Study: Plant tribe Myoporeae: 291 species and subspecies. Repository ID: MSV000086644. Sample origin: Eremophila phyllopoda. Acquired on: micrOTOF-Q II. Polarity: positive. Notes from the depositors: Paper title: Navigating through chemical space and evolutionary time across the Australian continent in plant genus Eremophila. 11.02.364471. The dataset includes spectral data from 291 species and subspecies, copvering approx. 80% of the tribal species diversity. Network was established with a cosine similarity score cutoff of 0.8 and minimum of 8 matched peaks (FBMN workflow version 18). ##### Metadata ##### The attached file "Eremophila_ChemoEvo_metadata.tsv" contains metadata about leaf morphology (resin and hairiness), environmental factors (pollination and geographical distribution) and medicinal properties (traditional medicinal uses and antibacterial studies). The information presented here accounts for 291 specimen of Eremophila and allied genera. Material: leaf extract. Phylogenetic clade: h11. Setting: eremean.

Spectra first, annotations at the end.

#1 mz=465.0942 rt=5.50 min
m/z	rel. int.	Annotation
85.029	0.05	C4H5O2+
91.039	0.10	C3H7O3+
97.028	0.03
303.050	1.00	C15H11O7+
304.052	0.14
305.050	0.02
#2 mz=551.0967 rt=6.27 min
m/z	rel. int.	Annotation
85.027	0.06	C4H5O2+
87.004	0.06
99.044	0.04	C5H7O2+
109.031	0.15
127.039	0.14	C6H7O3+
145.044	0.05
147.022	0.05
159.028	0.07	C6H7O5+
231.049	0.05	C9H11O7+
303.051	1.00	C15H11O7+
304.053	0.26
305.056	0.05
531.226	0.04
#3 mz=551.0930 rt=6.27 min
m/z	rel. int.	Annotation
81.032	0.04	C5H5O+
85.028	0.04	C4H5O2+
91.038	0.04	C3H7O3+
105.020	0.04
109.026	0.12
127.038	0.16	C6H7O3+
145.051	0.07	C6H9O4+
159.032	0.09
231.044	0.05
275.872	0.04
303.051	1.00	C15H11O7+
304.051	0.17
#4 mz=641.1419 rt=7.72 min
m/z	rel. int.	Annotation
145.027	0.04
177.054	1.00	C10H9O3+
178.058	0.17
195.064	0.04
195.098	0.03
303.052	0.18
321.099	0.09
339.113	0.14	C27H15+
340.107	0.05
#5 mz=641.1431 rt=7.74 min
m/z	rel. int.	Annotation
145.033	0.04
177.056	1.00	C10H9O3+
178.055	0.16
195.064	0.02
303.054	0.17	C8H15O12+
321.096	0.07	C16H17O7+
322.079	0.02
339.108	0.08	C16H19O8+
340.106	0.03
#6 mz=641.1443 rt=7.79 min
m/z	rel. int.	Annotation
145.025	0.03
177.055	1.00	C10H9O3+
178.060	0.11
195.067	0.02
303.055	0.11	C8H15O12+
304.050	0.03
321.102	0.07
339.107	0.10	C16H19O8+
340.108	0.03
#7 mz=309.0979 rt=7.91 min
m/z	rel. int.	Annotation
83.048	0.05	C5H7O+
85.029	0.09	C4H5O2+
103.054	0.10	C8H7+
111.043	0.02
117.035	0.05	C8H5O+
131.048	0.35	C9H7O+
132.052	0.02
135.043	0.07	C8H7O2+
145.028	0.13	C9H5O2+
146.030	0.02
149.059	0.18	C9H9O2+
163.038	1.00	C9H7O3+
163.118	0.02
164.043	0.07
#8 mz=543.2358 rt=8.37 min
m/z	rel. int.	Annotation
81.070	0.05	C6H9+
113.087	0.04
123.118	0.12	C9H15+
124.124	0.04
149.062	0.26
151.113	0.05	C10H15O+
159.043	0.06	C10H7O2+
161.070	0.04
167.072	0.09
169.123	0.70	C10H17O2+
170.125	0.05
175.039	0.05	C10H7O3+
177.055	1.00	C10H9O3+
178.058	0.11
187.134	0.10	C10H19O3+
195.061	0.19
196.065	0.04
290.681	0.03
327.158	0.20
328.151	0.07
345.171	0.51	C20H25O5+
346.181	0.14
363.181	0.12	C20H27O6+
364.177	0.09
381.204	0.03
#9 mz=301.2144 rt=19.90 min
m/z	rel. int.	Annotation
67.058	0.06
69.073	0.12
81.070	0.11	C6H9+
83.085	0.06	C6H11+
95.088	0.08
109.102	0.23	C8H13+
135.082	0.07	C9H11O+
145.101	0.09	C11H13+
147.076	0.10
158.104	0.07
159.083	0.36
160.084	0.08
161.098	0.17	C11H13O+
171.081	0.14	C12H11O+
172.089	0.11
173.099	0.36
185.097	0.68	C13H13O+
186.101	0.15
187.110	0.17	C13H15O+
198.104	0.09
199.111	0.25	C14H15O+
199.149	0.12	C15H19+
200.125	0.06
201.129	0.20	C14H17O+
211.116	0.06
212.120	0.12
213.126	0.35	C15H17O+ loss of C5H12O
214.133	0.13
215.137	0.09
227.143	1.00	C16H19O+ loss of C4H10O
228.149	0.14
240.154	0.08
241.159	0.13	C17H21O+ loss of C3H8O
282.184	0.08
283.208	0.13	C20H27O+ loss of H2O
284.212	0.10

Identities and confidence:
1 (465.0942): The ion is C21H21O12+.
2 (551.0967): Likely formula C24H22O15 ([M+H]+, ion C24H23O15+). Likely class: Flavonoids. Estimated probability 0.95.
3 (551.0930): Likely formula C24H22O15 ([M+H]+, ion C24H23O15+). Estimated probability 0.96.
4 (641.1419): The ion is C31H29O15+.
5 (641.1431): The ion is C31H29O15+.
6 (641.1443): The ion is C31H29O15+.
7 (309.0979): The ion is C15H17O7+. Likely class: Cinnamic acids and derivatives. Estimated probability 1.00.
8 (543.2358): The ion is C26H39O12+.
Ranked candidates for C26H38O12 [M+H]+: 0.11 CC(=CCCC(C)CCO)C(=O)OCC1=CCC2C(C(=O)O)=COC(OC3OC(CO)C(O)C(O)C3O)C12; 0.04 C=CC1C(OC2OC(CO)C(O)C(O)C2O)OC=C2C(=O)OC(OC(=O)C(C)CCCC(C)=CCO)CC21; 0.85 other
9 (301.2144): The ion is C20H29O2+.
